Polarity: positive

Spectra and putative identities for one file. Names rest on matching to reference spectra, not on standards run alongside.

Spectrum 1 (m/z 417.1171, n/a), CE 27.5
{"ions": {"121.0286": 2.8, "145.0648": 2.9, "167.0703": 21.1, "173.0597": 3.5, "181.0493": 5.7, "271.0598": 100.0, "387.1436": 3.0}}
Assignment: Likely formula C21H21O9 ([M]+, ion C21H21O9+). (p = 0.71).
Candidates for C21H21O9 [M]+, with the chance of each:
  Pelargonidin 3-rhamnoside, CC1OC(Oc2cc3c(O)cc(O)cc3[o+]c2-c2ccc(O)cc2)C(O)C(O)C1O, p=0.27
  not listed, p=0.73
Assigned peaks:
  m/z 167.0703 C9H11O3+
  m/z 181.0493 C9H9O4+
  m/z 271.0598 C15H11O5+

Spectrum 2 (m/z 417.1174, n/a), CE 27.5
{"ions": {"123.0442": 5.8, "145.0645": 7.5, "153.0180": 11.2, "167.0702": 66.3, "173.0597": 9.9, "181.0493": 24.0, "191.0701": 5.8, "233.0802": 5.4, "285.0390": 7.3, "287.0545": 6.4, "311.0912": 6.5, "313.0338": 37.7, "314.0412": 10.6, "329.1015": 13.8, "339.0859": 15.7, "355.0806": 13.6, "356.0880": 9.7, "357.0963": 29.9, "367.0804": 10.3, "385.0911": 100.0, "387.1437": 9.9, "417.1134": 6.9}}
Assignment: Likely formula C21H20O9 ([M+H]+, ion C21H21O9+). (p = 0.91).
Assigned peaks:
  m/z 123.0442 C7H7O2+
  m/z 145.0645 C10H9O+
  m/z 153.0180 C7H5O4+
  m/z 167.0702 C9H11O3+
  m/z 173.0597 C11H9O2+
  m/z 181.0493 C9H9O4+
  m/z 191.0701 C11H11O3+
  m/z 233.0802 C13H13O4+
  m/z 285.0390 C15H9O6+
  m/z 287.0545 C15H11O6+
  m/z 311.0912 C18H15O5+
  m/z 313.0338 C16H9O7+
  m/z 314.0412 C16H10O7+•
  m/z 329.1015 C18H17O6+ (C3H4O3 lost)
  m/z 339.0859 C19H15O6+ (C2H6O3 lost)
  m/z 355.0806 C19H15O7+ (C2H6O2 lost)
  m/z 357.0963 C19H17O7+ (C2H4O2 lost)
  m/z 367.0804 C20H15O7+ (CH6O2 lost)
  m/z 385.0911 C20H17O8+ (CH4O lost)
  m/z 417.1134 precursor

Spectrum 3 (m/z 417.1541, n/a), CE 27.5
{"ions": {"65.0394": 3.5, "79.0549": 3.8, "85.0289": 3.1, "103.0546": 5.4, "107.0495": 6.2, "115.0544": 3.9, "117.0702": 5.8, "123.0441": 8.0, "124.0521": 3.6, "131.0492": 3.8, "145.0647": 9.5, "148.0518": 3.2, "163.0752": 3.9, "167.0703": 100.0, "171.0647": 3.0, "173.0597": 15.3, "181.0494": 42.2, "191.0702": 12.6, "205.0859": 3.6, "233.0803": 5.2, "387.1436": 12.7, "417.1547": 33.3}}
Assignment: The ion is C22H25O8+. (p = 0.99).
Candidates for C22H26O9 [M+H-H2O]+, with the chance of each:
  Ciwujiatone, COc1cc(C(=O)C2COC(c3cc(OC)c(O)c(OC)c3)C2CO)cc(OC)c1O, p=0.34
  not listed, p=0.66
Assigned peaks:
  m/z 103.0546 C8H7+
  m/z 107.0495 C7H7O+
  m/z 117.0702 C9H9+
  m/z 123.0441 C7H7O2+
  m/z 145.0647 C10H9O+
  m/z 167.0703 C9H11O3+
  m/z 173.0597 C11H9O2+
  m/z 181.0494 C9H9O4+
  m/z 191.0702 C11H11O3+
  m/z 233.0803 C13H13O4+
  m/z 387.1436 C21H23O7+ (CH2O lost)
  m/z 417.1547 precursor

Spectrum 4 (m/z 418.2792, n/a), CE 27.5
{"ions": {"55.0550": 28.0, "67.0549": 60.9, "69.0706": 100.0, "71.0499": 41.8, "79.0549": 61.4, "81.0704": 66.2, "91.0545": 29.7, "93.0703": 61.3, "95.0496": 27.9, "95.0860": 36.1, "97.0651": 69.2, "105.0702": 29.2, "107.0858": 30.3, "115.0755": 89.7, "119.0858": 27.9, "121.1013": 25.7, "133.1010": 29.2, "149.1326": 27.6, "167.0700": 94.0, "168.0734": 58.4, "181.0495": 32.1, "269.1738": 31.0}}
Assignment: Likely formula C21H36O7 ([M+NH4]+, ion C21H40NO7+). (p = 0.98).
Assigned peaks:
  m/z 55.0550 C4H7+
  m/z 67.0549 C5H7+
  m/z 69.0706 C5H9+
  m/z 71.0499 C4H7O+
  m/z 79.0549 C6H7+
  m/z 81.0704 C6H9+
  m/z 91.0545 C7H7+
  m/z 93.0703 C7H9+
  m/z 95.0496 C6H7O+
  m/z 95.0860 C7H11+
  m/z 97.0651 C6H9O+
  m/z 105.0702 C8H9+
  m/z 107.0858 C8H11+
  m/z 115.0755 C6H11O2+
  m/z 119.0858 C9H11+
  m/z 121.1013 C9H13+
  m/z 133.1010 C10H13+
  m/z 149.1326 C11H17+
  m/z 167.0700 C9H11O3+
  m/z 181.0495 C9H9O4+

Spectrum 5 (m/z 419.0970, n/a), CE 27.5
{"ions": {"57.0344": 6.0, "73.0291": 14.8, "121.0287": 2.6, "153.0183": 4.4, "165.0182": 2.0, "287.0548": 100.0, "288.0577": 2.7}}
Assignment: Neutral formula C20H18O10 ([M+H]+); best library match Kaempferol-3-O-arabinoside, SMILES O=c1c(OC2OCC(O)C(O)C2O)c(-c2ccc(O)cc2)oc2cc(O)cc(O)c12. Isomers are not excluded.
Assigned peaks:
  m/z 73.0291 C3H5O2+
  m/z 121.0287 C7H5O2+
  m/z 153.0183 C7H5O4+
  m/z 165.0182 C8H5O4+
  m/z 287.0548 C15H11O6+

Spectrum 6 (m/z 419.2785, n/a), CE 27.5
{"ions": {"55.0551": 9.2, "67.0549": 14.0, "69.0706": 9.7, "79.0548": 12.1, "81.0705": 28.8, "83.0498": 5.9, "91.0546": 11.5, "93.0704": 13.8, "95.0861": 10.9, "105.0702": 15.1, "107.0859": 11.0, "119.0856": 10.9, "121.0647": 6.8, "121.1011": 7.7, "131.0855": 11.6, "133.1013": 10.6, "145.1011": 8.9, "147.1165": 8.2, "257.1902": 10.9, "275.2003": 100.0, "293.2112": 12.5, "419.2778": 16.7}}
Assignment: The ion is C25H39O5+. (p = 0.99).
Assigned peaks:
  m/z 55.0551 C4H7+
  m/z 67.0549 C5H7+
  m/z 69.0706 C5H9+
  m/z 79.0548 C6H7+
  m/z 81.0705 C6H9+
  m/z 83.0498 C5H7O+
  m/z 91.0546 C7H7+
  m/z 93.0704 C7H9+
  m/z 95.0861 C7H11+
  m/z 105.0702 C8H9+
  m/z 107.0859 C8H11+
  m/z 119.0856 C9H11+
  m/z 121.0647 C8H9O+
  m/z 121.1011 C9H13+
  m/z 131.0855 C10H11+
  m/z 133.1013 C10H13+
  m/z 145.1011 C11H13+
  m/z 147.1165 C11H15+
  m/z 257.1902 C18H25O+
  m/z 275.2003 C18H27O2+
  m/z 293.2112 C18H29O3+
  m/z 419.2778 precursor

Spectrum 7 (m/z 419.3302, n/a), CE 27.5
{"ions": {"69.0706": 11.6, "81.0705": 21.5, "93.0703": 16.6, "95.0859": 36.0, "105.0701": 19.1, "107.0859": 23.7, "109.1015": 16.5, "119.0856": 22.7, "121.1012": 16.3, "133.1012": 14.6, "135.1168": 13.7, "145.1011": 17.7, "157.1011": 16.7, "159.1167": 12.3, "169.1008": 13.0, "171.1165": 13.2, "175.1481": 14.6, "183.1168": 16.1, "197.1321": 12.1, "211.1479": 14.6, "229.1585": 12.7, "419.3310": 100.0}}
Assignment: The ion is C30H43O+. (p = 0.92).
Assigned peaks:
  m/z 69.0706 C5H9+
  m/z 81.0705 C6H9+
  m/z 93.0703 C7H9+
  m/z 95.0859 C7H11+
  m/z 105.0701 C8H9+
  m/z 107.0859 C8H11+
  m/z 109.1015 C8H13+
  m/z 119.0856 C9H11+
  m/z 121.1012 C9H13+
  m/z 133.1012 C10H13+
  m/z 135.1168 C10H15+
  m/z 145.1011 C11H13+
  m/z 157.1011 C12H13+
  m/z 159.1167 C12H15+
  m/z 169.1008 C13H13+
  m/z 171.1165 C13H15+
  m/z 175.1481 C13H19+
  m/z 183.1168 C14H15+
  m/z 197.1321 C15H17+
  m/z 211.1479 C16H19+
  m/z 229.1585 C16H21O+
  m/z 419.3310 precursor

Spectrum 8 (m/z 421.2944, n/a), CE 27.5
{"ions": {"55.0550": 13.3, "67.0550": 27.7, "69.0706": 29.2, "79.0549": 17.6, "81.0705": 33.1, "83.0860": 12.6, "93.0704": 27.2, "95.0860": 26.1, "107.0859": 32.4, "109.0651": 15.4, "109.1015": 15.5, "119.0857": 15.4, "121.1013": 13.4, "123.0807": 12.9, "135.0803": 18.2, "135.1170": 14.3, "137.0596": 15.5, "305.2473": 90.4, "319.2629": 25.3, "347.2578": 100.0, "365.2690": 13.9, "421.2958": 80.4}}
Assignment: The ion is C25H41O5+. (p = 0.98).
Assigned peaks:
  m/z 55.0550 C4H7+
  m/z 67.0550 C5H7+
  m/z 69.0706 C5H9+
  m/z 79.0549 C6H7+
  m/z 81.0705 C6H9+
  m/z 83.0860 C6H11+
  m/z 93.0704 C7H9+
  m/z 95.0860 C7H11+
  m/z 107.0859 C8H11+
  m/z 109.0651 C7H9O+
  m/z 109.1015 C8H13+
  m/z 119.0857 C9H11+
  m/z 121.1013 C9H13+
  m/z 123.0807 C8H11O+
  m/z 135.0803 C9H11O+
  m/z 135.1170 C10H15+
  m/z 137.0596 C8H9O2+
  m/z 305.2473 C20H33O2+
  m/z 319.2629 C21H35O2+
  m/z 347.2578 C22H35O3+ (C3H6O2 lost)
  m/z 365.2690 C22H37O4+ (C3H4O lost)
  m/z 421.2958 precursor

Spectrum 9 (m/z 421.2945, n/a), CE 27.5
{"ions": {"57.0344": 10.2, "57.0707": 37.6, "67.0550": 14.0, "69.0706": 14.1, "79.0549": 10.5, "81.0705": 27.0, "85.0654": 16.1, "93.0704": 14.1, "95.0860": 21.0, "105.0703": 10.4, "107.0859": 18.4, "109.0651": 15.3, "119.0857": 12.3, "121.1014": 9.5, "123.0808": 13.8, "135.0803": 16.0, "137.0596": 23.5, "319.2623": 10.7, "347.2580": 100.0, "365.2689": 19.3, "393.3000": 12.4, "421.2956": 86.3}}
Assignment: The ion is C25H41O5+. (p = 0.98).
Assigned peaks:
  m/z 57.0344 C3H5O+
  m/z 57.0707 C4H9+
  m/z 67.0550 C5H7+
  m/z 69.0706 C5H9+
  m/z 79.0549 C6H7+
  m/z 81.0705 C6H9+
  m/z 85.0654 C5H9O+
  m/z 93.0704 C7H9+
  m/z 95.0860 C7H11+
  m/z 105.0703 C8H9+
  m/z 107.0859 C8H11+
  m/z 109.0651 C7H9O+
  m/z 119.0857 C9H11+
  m/z 121.1014 C9H13+
  m/z 123.0808 C8H11O+
  m/z 135.0803 C9H11O+
  m/z 137.0596 C8H9O2+
  m/z 319.2623 C21H35O2+
  m/z 347.2580 C22H35O3+ (C3H6O2 lost)
  m/z 365.2689 C22H37O4+ (C3H4O lost)
  m/z 393.3000 C24H41O4+ (CO lost)
  m/z 421.2956 precursor

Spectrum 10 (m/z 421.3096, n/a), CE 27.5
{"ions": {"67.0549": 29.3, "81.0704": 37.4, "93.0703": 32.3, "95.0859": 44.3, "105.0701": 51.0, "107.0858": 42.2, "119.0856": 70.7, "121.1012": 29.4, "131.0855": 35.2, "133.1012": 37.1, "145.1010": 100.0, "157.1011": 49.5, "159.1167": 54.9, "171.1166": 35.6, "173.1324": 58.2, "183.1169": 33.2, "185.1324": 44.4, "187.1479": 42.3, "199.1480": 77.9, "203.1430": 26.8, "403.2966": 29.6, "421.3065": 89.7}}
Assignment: Unknown.

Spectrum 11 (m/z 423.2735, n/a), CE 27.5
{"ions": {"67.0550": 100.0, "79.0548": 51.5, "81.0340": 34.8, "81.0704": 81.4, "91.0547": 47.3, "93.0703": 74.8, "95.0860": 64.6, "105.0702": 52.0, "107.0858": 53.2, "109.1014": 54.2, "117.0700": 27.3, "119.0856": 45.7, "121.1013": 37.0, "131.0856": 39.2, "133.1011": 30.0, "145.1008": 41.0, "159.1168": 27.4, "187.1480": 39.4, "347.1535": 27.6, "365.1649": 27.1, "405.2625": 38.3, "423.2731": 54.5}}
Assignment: The ion is C24H39O6+. (p = 0.99).
Assigned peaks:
  m/z 67.0550 C5H7+
  m/z 79.0548 C6H7+
  m/z 81.0340 C5H5O+
  m/z 81.0704 C6H9+
  m/z 91.0547 C7H7+
  m/z 93.0703 C7H9+
  m/z 95.0860 C7H11+
  m/z 105.0702 C8H9+
  m/z 107.0858 C8H11+
  m/z 109.1014 C8H13+
  m/z 117.0700 C9H9+
  m/z 119.0856 C9H11+
  m/z 121.1013 C9H13+
  m/z 131.0856 C10H11+
  m/z 133.1011 C10H13+
  m/z 145.1008 C11H13+
  m/z 159.1168 C12H15+
  m/z 187.1480 C14H19+
  m/z 405.2625 C24H37O5+ (H2O lost)
  m/z 423.2731 precursor

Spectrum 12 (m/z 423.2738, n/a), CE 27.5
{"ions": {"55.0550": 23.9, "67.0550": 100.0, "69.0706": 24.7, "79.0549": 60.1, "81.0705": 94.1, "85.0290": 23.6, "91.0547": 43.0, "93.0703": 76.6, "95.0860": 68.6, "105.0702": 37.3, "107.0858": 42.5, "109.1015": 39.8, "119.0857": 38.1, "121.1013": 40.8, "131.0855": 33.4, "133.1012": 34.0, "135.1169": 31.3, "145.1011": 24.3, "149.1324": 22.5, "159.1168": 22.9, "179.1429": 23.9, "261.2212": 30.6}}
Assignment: The ion is C24H39O6+. (p = 0.99).
Assigned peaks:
  m/z 55.0550 C4H7+
  m/z 67.0550 C5H7+
  m/z 69.0706 C5H9+
  m/z 79.0549 C6H7+
  m/z 81.0705 C6H9+
  m/z 85.0290 C4H5O2+
  m/z 91.0547 C7H7+
  m/z 93.0703 C7H9+
  m/z 95.0860 C7H11+
  m/z 105.0702 C8H9+
  m/z 107.0858 C8H11+
  m/z 109.1015 C8H13+
  m/z 119.0857 C9H11+
  m/z 121.1013 C9H13+
  m/z 131.0855 C10H11+
  m/z 133.1012 C10H13+
  m/z 135.1169 C10H15+
  m/z 145.1011 C11H13+
  m/z 149.1324 C11H17+
  m/z 159.1168 C12H15+
  m/z 179.1429 C12H19O+
  m/z 261.2212 C18H29O+

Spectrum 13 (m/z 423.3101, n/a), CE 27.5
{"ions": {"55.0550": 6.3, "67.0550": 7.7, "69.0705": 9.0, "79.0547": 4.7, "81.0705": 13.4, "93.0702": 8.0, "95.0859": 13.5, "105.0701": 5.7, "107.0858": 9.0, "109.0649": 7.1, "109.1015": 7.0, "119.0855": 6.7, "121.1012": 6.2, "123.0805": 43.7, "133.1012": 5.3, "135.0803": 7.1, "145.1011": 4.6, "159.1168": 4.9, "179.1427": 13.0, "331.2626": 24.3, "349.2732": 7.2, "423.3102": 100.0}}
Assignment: Likely formula C25H42O5 ([M+H]+, ion C25H43O5+). (p = 0.82).
Candidates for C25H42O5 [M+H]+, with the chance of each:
  CCCCCc1oc(C=CCCCCCCCCC(=O)OCC(O)CO)c(C)c1C (in silico), p=0.16
  not listed, p=0.84
Assigned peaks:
  m/z 55.0550 C4H7+
  m/z 67.0550 C5H7+
  m/z 69.0705 C5H9+
  m/z 79.0547 C6H7+
  m/z 81.0705 C6H9+
  m/z 93.0702 C7H9+
  m/z 95.0859 C7H11+
  m/z 105.0701 C8H9+
  m/z 107.0858 C8H11+
  m/z 109.0649 C7H9O+
  m/z 109.1015 C8H13+
  m/z 119.0855 C9H11+
  m/z 121.1012 C9H13+
  m/z 123.0805 C8H11O+
  m/z 133.1012 C10H13+
  m/z 135.0803 C9H11O+
  m/z 145.1011 C11H13+
  m/z 159.1168 C12H15+
  m/z 179.1427 C12H19O+
  m/z 331.2626 C22H35O2+ (C3H8O3 lost)
  m/z 349.2732 C22H37O3+ (C3H6O2 lost)
  m/z 423.3102 precursor

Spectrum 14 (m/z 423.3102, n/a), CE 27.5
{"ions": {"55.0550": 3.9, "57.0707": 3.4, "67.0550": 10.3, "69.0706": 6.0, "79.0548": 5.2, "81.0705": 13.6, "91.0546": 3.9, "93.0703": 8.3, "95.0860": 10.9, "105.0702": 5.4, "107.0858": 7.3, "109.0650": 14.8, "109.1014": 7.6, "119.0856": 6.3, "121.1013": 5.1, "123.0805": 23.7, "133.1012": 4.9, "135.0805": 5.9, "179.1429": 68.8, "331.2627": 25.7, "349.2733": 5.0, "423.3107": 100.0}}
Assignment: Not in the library, but it fragments like MG 18:3 offset by +70.0419 = +C4H6O. 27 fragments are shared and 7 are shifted. That gives C25H42O5 ([M+H]+). The link is tentative.
Assigned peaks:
  m/z 55.0550 C4H7+
  m/z 57.0707 C4H9+
  m/z 67.0550 C5H7+
  m/z 69.0706 C5H9+
  m/z 79.0548 C6H7+
  m/z 81.0705 C6H9+
  m/z 91.0546 C7H7+
  m/z 93.0703 C7H9+
  m/z 95.0860 C7H11+
  m/z 105.0702 C8H9+
  m/z 107.0858 C8H11+
  m/z 109.1014 C8H13+
  m/z 119.0856 C9H11+
  m/z 121.1013 C9H13+
  m/z 133.1012 C10H13+
  m/z 135.0805 C9H11O+
  m/z 179.1429 C12H19O+
  m/z 331.2627 C22H35O2+ (C3H8O3 lost)
  m/z 423.3107 precursor

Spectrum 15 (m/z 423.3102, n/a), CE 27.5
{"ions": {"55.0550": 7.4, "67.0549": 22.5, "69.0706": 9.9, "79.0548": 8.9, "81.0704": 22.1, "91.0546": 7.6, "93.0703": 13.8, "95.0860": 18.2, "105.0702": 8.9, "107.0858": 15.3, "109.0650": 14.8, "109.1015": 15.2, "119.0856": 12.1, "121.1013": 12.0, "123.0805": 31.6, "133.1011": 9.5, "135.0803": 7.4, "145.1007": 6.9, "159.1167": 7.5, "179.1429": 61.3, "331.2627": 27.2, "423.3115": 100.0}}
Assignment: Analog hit: MG 18:3 | [M+H]+ | delta +70.0419 | +C4H6O. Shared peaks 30, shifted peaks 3. So [M+H]+ of C25H42O5. Treat the relationship as a lead only.
Assigned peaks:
  m/z 55.0550 C4H7+
  m/z 67.0549 C5H7+
  m/z 69.0706 C5H9+
  m/z 79.0548 C6H7+
  m/z 81.0704 C6H9+
  m/z 91.0546 C7H7+
  m/z 93.0703 C7H9+
  m/z 95.0860 C7H11+
  m/z 105.0702 C8H9+
  m/z 107.0858 C8H11+
  m/z 109.1015 C8H13+
  m/z 119.0856 C9H11+
  m/z 121.1013 C9H13+
  m/z 133.1011 C10H13+
  m/z 135.0803 C9H11O+
  m/z 145.1007 C11H13+
  m/z 159.1167 C12H15+
  m/z 179.1429 C12H19O+
  m/z 331.2627 C22H35O2+ (C3H8O3 lost)
  m/z 423.3115 precursor

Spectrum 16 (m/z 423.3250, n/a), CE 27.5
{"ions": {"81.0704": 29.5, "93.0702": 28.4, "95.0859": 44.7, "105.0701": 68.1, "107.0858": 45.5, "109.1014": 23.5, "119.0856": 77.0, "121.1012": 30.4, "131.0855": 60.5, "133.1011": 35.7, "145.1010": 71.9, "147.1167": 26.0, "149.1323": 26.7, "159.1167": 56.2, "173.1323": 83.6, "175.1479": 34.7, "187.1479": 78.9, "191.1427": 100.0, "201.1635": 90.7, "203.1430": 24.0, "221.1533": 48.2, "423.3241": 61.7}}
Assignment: The ion is C29H43O2+. (p = 1.00).
Assigned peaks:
  m/z 81.0704 C6H9+
  m/z 93.0702 C7H9+
  m/z 95.0859 C7H11+
  m/z 105.0701 C8H9+
  m/z 107.0858 C8H11+
  m/z 109.1014 C8H13+
  m/z 119.0856 C9H11+
  m/z 121.1012 C9H13+
  m/z 131.0855 C10H11+
  m/z 133.1011 C10H13+
  m/z 145.1010 C11H13+
  m/z 147.1167 C11H15+
  m/z 149.1323 C11H17+
  m/z 159.1167 C12H15+
  m/z 173.1323 C13H17+
  m/z 175.1479 C13H19+
  m/z 187.1479 C14H19+
  m/z 191.1427 C13H19O+
  m/z 201.1635 C15H21+
  m/z 203.1430 C14H19O+
  m/z 221.1533 C14H21O2+
  m/z 423.3241 precursor

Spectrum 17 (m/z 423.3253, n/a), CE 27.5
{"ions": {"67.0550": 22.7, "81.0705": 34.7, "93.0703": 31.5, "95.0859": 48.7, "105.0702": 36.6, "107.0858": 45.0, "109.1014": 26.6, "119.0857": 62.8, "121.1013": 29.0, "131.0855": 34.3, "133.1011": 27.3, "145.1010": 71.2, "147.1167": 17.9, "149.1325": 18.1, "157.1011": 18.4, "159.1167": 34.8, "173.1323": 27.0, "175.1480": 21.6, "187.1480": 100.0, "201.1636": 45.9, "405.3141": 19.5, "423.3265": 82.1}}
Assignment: The ion is C29H43O2+. (p = 1.00).
Assigned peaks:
  m/z 67.0550 C5H7+
  m/z 81.0705 C6H9+
  m/z 93.0703 C7H9+
  m/z 95.0859 C7H11+
  m/z 105.0702 C8H9+
  m/z 107.0858 C8H11+
  m/z 109.1014 C8H13+
  m/z 119.0857 C9H11+
  m/z 121.1013 C9H13+
  m/z 131.0855 C10H11+
  m/z 133.1011 C10H13+
  m/z 145.1010 C11H13+
  m/z 147.1167 C11H15+
  m/z 149.1325 C11H17+
  m/z 157.1011 C12H13+
  m/z 159.1167 C12H15+
  m/z 173.1323 C13H17+
  m/z 175.1480 C13H19+
  m/z 187.1480 C14H19+
  m/z 201.1636 C15H21+
  m/z 405.3141 C29H41O+ (H2O lost)
  m/z 423.3265 precursor

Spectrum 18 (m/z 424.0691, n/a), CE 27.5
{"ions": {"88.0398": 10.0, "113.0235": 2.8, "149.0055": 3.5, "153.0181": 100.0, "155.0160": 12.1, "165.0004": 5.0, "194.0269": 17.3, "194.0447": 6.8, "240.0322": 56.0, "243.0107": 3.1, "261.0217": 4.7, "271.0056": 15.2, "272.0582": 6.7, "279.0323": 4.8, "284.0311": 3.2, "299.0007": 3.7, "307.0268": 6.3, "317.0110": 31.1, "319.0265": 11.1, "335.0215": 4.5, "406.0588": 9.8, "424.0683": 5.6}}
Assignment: Likely formula C18H17NO9S ([M+H]+, ion C18H18NO9S+). (p = 0.96).
Candidates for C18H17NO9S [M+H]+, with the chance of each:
  NC(CSc1c(C2Oc3cc(O)cc(O)c3C(=O)C2O)ccc(O)c1O)C(=O)O (in silico), p=0.11
  NC(CSc1cc(C2Oc3cc(O)cc(O)c3C(=O)C2O)cc(O)c1O)C(=O)O (in silico), p=0.03
  not listed, p=0.86
Assigned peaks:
  m/z 88.0398 C3H6NO2+
  m/z 153.0181 C7H5O4+
  m/z 155.0160 C7H7O2S+
  m/z 165.0004 C8H5O2S+
  m/z 194.0269 C9H8NO2S+
  m/z 194.0447 C9H8NO4+
  m/z 240.0322 C10H10NO4S+
  m/z 261.0217 C13H9O4S+
  m/z 272.0582 C11H14NO5S+
  m/z 279.0323 C13H11O5S+
  m/z 307.0268 C14H11O6S+
  m/z 317.0110 C15H9O6S+
  m/z 319.0265 C15H11O6S+
  m/z 335.0215 C15H11O7S+ (C3H7NO2 lost)
  m/z 406.0588 C18H16NO8S+ (H2O lost)
  m/z 424.0683 precursor

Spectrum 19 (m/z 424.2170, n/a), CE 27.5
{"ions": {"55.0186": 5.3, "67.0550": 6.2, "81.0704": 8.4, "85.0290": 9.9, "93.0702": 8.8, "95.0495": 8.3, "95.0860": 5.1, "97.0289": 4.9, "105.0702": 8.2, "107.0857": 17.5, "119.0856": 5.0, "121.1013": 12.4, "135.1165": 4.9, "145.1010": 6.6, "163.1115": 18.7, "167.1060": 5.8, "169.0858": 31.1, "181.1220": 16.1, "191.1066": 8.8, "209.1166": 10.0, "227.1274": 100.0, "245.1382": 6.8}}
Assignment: The ion is C18H34NO10+. (p = 1.00).
Assigned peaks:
  m/z 55.0186 C3H3O+
  m/z 67.0550 C5H7+
  m/z 81.0704 C6H9+
  m/z 85.0290 C4H5O2+
  m/z 93.0702 C7H9+
  m/z 95.0495 C6H7O+
  m/z 95.0860 C7H11+
  m/z 97.0289 C5H5O2+
  m/z 105.0702 C8H9+
  m/z 107.0857 C8H11+
  m/z 119.0856 C9H11+
  m/z 121.1013 C9H13+
  m/z 135.1165 C10H15+
  m/z 145.1010 C11H13+
  m/z 163.1115 C11H15O+
  m/z 167.1060 C10H15O2+
  m/z 169.0858 C9H13O3+
  m/z 181.1220 C11H17O2+
  m/z 191.1066 C12H15O2+
  m/z 209.1166 C12H17O3+
  m/z 227.1274 C12H19O4+
  m/z 245.1382 C12H21O5+

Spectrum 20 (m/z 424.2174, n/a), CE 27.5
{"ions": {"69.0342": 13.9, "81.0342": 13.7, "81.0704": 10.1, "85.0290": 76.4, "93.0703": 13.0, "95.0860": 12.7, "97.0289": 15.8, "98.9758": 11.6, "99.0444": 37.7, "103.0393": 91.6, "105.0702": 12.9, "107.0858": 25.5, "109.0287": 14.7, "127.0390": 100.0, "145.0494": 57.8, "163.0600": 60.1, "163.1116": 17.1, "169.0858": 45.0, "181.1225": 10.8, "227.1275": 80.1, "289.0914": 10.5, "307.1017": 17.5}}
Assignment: Likely formula C18H30O10 ([M+NH4]+, ion C18H34NO10+). (p = 0.93).
Candidates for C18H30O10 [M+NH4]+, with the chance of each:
  CCC=CCCOC1OC(COC(=O)CC(C)(O)CC(=O)O)C(O)C(O)C1O (in silico), p=0.16
  not listed, p=0.84
Assigned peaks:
  m/z 69.0342 C4H5O+
  m/z 81.0342 C5H5O+
  m/z 81.0704 C6H9+
  m/z 85.0290 C4H5O2+
  m/z 93.0703 C7H9+
  m/z 95.0860 C7H11+
  m/z 97.0289 C5H5O2+
  m/z 99.0444 C5H7O2+
  m/z 103.0393 C4H7O3+
  m/z 105.0702 C8H9+
  m/z 107.0858 C8H11+
  m/z 109.0287 C6H5O2+
  m/z 127.0390 C6H7O3+
  m/z 145.0494 C6H9O4+
  m/z 163.0600 C6H11O5+
  m/z 163.1116 C11H15O+
  m/z 169.0858 C9H13O3+
  m/z 181.1225 C11H17O2+
  m/z 227.1275 C12H19O4+
  m/z 307.1017 C12H19O9+

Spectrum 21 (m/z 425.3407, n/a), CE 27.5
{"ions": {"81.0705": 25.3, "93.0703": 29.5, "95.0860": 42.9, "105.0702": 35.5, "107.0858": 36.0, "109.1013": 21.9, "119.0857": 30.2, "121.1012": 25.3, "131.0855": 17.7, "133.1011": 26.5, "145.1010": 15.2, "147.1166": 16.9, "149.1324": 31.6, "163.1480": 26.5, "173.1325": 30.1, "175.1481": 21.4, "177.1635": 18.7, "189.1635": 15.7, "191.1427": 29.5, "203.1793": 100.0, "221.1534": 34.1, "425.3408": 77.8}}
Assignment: The ion is C29H45O2+. (p = 1.00).
Assigned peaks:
  m/z 81.0705 C6H9+
  m/z 93.0703 C7H9+
  m/z 95.0860 C7H11+
  m/z 105.0702 C8H9+
  m/z 107.0858 C8H11+
  m/z 109.1013 C8H13+
  m/z 119.0857 C9H11+
  m/z 121.1012 C9H13+
  m/z 131.0855 C10H11+
  m/z 133.1011 C10H13+
  m/z 145.1010 C11H13+
  m/z 147.1166 C11H15+
  m/z 149.1324 C11H17+
  m/z 163.1480 C12H19+
  m/z 173.1325 C13H17+
  m/z 175.1481 C13H19+
  m/z 177.1635 C13H21+
  m/z 189.1635 C14H21+
  m/z 191.1427 C13H19O+
  m/z 203.1793 C15H23+
  m/z 221.1534 C14H21O2+
  m/z 425.3408 precursor

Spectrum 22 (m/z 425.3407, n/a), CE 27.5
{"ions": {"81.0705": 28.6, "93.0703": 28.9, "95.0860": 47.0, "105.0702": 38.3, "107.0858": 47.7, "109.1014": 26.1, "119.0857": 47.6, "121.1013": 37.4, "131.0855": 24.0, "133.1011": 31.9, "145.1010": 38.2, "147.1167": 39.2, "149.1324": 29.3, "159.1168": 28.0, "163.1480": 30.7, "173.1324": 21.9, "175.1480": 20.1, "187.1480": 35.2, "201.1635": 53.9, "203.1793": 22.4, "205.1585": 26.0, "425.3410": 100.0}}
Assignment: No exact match. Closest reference: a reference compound, CC(=CCCC(C)C1CCC2(C)C3=CCC4C(C)(C)C(=O)CCC4(C)C3CCC12C)C(=O)O ([M+H]+ 455.3520), shifted by -30.0106 (-CH2O). 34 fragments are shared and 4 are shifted. Ion C29H45O2+, neutral C29H44O2. The link is tentative.
Assigned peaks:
  m/z 81.0705 C6H9+
  m/z 93.0703 C7H9+
  m/z 95.0860 C7H11+
  m/z 105.0702 C8H9+
  m/z 107.0858 C8H11+
  m/z 109.1014 C8H13+
  m/z 119.0857 C9H11+
  m/z 121.1013 C9H13+
  m/z 131.0855 C10H11+
  m/z 133.1011 C10H13+
  m/z 145.1010 C11H13+
  m/z 147.1167 C11H15+
  m/z 149.1324 C11H17+
  m/z 159.1168 C12H15+
  m/z 163.1480 C12H19+
  m/z 173.1324 C13H17+
  m/z 175.1480 C13H19+
  m/z 187.1480 C14H19+
  m/z 201.1635 C15H21+
  m/z 203.1793 C15H23+
  m/z 205.1585 C14H21O+
  m/z 425.3410 precursor

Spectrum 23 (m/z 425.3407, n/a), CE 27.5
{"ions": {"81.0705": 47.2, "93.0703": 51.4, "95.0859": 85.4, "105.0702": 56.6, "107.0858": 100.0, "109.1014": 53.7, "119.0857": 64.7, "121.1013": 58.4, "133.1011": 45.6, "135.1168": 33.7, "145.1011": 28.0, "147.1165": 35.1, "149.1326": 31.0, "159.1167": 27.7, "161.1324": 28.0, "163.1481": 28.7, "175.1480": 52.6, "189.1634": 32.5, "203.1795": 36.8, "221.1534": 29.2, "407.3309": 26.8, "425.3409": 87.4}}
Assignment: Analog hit: methyl betulonate | C=C(C)C1CCC2(C(=O)OC)CCC3(C)C(CCC4C5(C)CCC(=O)C(C)(C)C5CCC43C)C12 | [M+H-H2O]+ | delta -26.0157 | -C2H2. (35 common, 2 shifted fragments) That gives C29H45O2+. The link is tentative.
Assigned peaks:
  m/z 81.0705 C6H9+
  m/z 93.0703 C7H9+
  m/z 95.0859 C7H11+
  m/z 105.0702 C8H9+
  m/z 107.0858 C8H11+
  m/z 109.1014 C8H13+
  m/z 119.0857 C9H11+
  m/z 121.1013 C9H13+
  m/z 133.1011 C10H13+
  m/z 135.1168 C10H15+
  m/z 145.1011 C11H13+
  m/z 147.1165 C11H15+
  m/z 149.1326 C11H17+
  m/z 159.1167 C12H15+
  m/z 161.1324 C12H17+
  m/z 163.1481 C12H19+
  m/z 175.1480 C13H19+
  m/z 189.1634 C14H21+
  m/z 203.1795 C15H23+
  m/z 425.3409 precursor

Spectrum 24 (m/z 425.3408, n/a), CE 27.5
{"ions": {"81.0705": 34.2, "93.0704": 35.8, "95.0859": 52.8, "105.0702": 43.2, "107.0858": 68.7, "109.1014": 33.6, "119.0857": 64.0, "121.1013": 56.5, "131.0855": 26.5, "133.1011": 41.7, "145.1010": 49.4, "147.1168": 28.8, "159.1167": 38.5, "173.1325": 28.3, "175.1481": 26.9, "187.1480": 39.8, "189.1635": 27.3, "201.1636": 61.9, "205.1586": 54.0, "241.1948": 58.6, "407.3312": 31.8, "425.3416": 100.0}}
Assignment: Level 3: related to the [M+H-H2O]+ ion of Asiatic Acid, CC1CCC2(C(=O)O)CCC3(C)C(=CCC4C5(C)CC(O)C(O)C(C)(CO)C5CCC43C)C2C1C, with -CH2O2 (-46.0055 Da). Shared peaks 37, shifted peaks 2. That gives C29H45O2+. The formula is firmer than the structure.
Assigned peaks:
  m/z 81.0705 C6H9+
  m/z 93.0704 C7H9+
  m/z 95.0859 C7H11+
  m/z 105.0702 C8H9+
  m/z 107.0858 C8H11+
  m/z 109.1014 C8H13+
  m/z 119.0857 C9H11+
  m/z 121.1013 C9H13+
  m/z 131.0855 C10H11+
  m/z 133.1011 C10H13+
  m/z 145.1010 C11H13+
  m/z 147.1168 C11H15+
  m/z 159.1167 C12H15+
  m/z 173.1325 C13H17+
  m/z 175.1481 C13H19+
  m/z 187.1480 C14H19+
  m/z 189.1635 C14H21+
  m/z 201.1636 C15H21+
  m/z 205.1586 C14H21O+
  m/z 407.3312 C29H43O+ (H2O lost)
  m/z 425.3416 precursor

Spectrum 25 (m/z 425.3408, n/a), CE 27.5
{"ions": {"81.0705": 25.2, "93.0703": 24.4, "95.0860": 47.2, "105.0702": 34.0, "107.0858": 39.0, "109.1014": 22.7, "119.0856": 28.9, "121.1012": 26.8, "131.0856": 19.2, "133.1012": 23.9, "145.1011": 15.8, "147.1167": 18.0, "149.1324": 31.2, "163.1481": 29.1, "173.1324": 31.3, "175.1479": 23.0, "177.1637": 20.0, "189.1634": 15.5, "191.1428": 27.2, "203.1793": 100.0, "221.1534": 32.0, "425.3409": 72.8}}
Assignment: The ion is C29H45O2+. (p = 1.00).
Assigned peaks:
  m/z 81.0705 C6H9+
  m/z 93.0703 C7H9+
  m/z 95.0860 C7H11+
  m/z 105.0702 C8H9+
  m/z 107.0858 C8H11+
  m/z 109.1014 C8H13+
  m/z 119.0856 C9H11+
  m/z 121.1012 C9H13+
  m/z 131.0856 C10H11+
  m/z 133.1012 C10H13+
  m/z 145.1011 C11H13+
  m/z 147.1167 C11H15+
  m/z 149.1324 C11H17+
  m/z 163.1481 C12H19+
  m/z 173.1324 C13H17+
  m/z 175.1479 C13H19+
  m/z 177.1637 C13H21+
  m/z 189.1634 C14H21+
  m/z 191.1428 C13H19O+
  m/z 203.1793 C15H23+
  m/z 221.1534 C14H21O2+
  m/z 425.3409 precursor
